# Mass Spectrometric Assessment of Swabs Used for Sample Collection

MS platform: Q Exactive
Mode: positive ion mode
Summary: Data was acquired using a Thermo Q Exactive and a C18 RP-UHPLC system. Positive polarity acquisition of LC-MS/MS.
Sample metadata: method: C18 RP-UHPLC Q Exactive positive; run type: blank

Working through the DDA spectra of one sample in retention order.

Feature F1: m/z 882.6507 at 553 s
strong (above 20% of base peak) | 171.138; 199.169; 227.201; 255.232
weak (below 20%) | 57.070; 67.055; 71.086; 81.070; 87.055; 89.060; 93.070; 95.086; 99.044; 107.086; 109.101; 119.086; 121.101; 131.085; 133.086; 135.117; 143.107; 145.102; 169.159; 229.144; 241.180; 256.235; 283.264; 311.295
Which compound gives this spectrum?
Ion formula C46H92NO14+; adduct and structure open. Another ion of the same compound would help confirm this. Estimated probability 0.91.
Assigned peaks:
  57.070 C4H9+
  67.055 C5H7+
  89.060 C4H9O2+
  95.086 C7H11+
  99.044 C5H7O2+
  109.101 C8H13+
  143.107 C8H15O2+
  171.138 C10H19O2+
  199.169 C12H23O2+
  227.201 C14H27O2+
  229.144 C12H21O4+
  255.232 C16H31O2+
  283.264 C18H35O2+
  311.295 C20H39O2+

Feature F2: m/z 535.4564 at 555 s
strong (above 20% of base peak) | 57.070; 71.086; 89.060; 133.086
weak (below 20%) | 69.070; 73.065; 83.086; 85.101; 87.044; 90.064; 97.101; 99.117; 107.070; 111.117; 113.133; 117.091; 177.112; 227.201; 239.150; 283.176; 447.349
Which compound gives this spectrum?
Likely formula C30H62O7 ([M+H]+, ion C30H63O7+). Class: Organooxygen compounds. Estimated probability 0.99.
Structure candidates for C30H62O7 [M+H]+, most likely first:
  CCCCCCCCCCCCCCCCCCOCCOCCOCCOCCOCCOCCO, p=0.50
  other, p=0.50
Assigned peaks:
  57.070 C4H9+
  71.086 C5H11+
  73.065 C4H9O+
  85.101 C6H13+
  97.101 C7H13+
  227.201 C14H27O2+

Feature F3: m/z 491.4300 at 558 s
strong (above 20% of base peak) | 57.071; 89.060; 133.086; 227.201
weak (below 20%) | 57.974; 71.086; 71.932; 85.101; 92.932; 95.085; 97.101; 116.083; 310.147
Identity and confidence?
Likely formula C28H58O6 ([M+H]+, ion C28H59O6+). Estimated probability 0.74.
Structure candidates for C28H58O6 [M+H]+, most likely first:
  2-[2-[2-[2-(2-octadecoxyethoxy)ethoxy]ethoxy]ethoxy]ethanol, CCCCCCCCCCCCCCCCCCOCCOCCOCCOCCOCCO, p=0.46
  other, p=0.54
Assigned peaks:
  57.071 C4H9+
  71.086 C5H11+
  85.101 C6H13+
  95.085 C7H11+
  97.101 C7H13+
  227.201 C14H27O2+

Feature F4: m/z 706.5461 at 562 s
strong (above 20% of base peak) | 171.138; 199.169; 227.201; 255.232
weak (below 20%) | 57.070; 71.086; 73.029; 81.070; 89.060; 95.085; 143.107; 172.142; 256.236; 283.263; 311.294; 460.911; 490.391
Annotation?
Ion formula C38H76NO10+; adduct and structure open. Another ion of the same compound would help confirm this. Estimated probability 0.93.
Assigned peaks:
  57.070 C4H9+
  143.107 C8H15O2+
  171.138 C10H19O2+
  199.169 C12H23O2+
  227.201 C14H27O2+
  255.232 C16H31O2+
  283.263 C18H35O2+

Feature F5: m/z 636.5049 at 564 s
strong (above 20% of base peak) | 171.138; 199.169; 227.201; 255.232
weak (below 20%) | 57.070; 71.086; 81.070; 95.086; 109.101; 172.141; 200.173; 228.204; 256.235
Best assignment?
Likely formula C34H66O9 ([M+NH4]+, ion C34H70NO9+). Estimated probability 0.98.
Structure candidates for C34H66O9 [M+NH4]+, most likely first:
  CCCCCCCCCCCCCC(=O)OCCOCCOCCOCCOCCOCCOC(=O)CCCCCCC (in silico), p=0.20
  CCCCCCCCCCCC(=O)OCCOCCOCCOCCOCCOCCOC(=O)CCCCCCCCC, p=0.03
  other, p=0.77
Assigned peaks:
  57.070 C4H9+
  171.138 C10H19O2+
  199.169 C12H23O2+
  227.201 C14H27O2+
  255.232 C16H31O2+

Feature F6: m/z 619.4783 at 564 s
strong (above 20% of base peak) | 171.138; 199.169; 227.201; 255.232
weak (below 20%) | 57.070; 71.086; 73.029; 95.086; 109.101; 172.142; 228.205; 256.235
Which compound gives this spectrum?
Ion formula C34H67O9+; adduct and structure open. Another ion of the same compound would help confirm this. Estimated probability 0.95.
Assigned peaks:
  57.070 C4H9+
  171.138 C10H19O2+
  199.169 C12H23O2+
  227.201 C14H27O2+
  255.232 C16H31O2+

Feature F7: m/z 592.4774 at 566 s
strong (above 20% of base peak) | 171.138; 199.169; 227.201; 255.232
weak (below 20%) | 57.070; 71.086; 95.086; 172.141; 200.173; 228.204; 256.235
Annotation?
Likely formula C32H62O8 ([M+NH4]+, ion C32H66NO8+). Estimated probability 0.95.
Structure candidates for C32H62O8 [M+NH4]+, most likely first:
  CCCCCCCCCCCCCC(=O)OCCOCCOCCOCCOCCOC(=O)CCCCCCC (in silico), p=0.20
  CCCCCCCCCCCC(=O)OCCOCCOCCOCCOCCOC(=O)CCCCCCCCC, p=0.04
  other, p=0.76
Assigned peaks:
  57.070 C4H9+
  171.138 C10H19O2+
  199.169 C12H23O2+
  227.201 C14H27O2+
  255.232 C16H31O2+
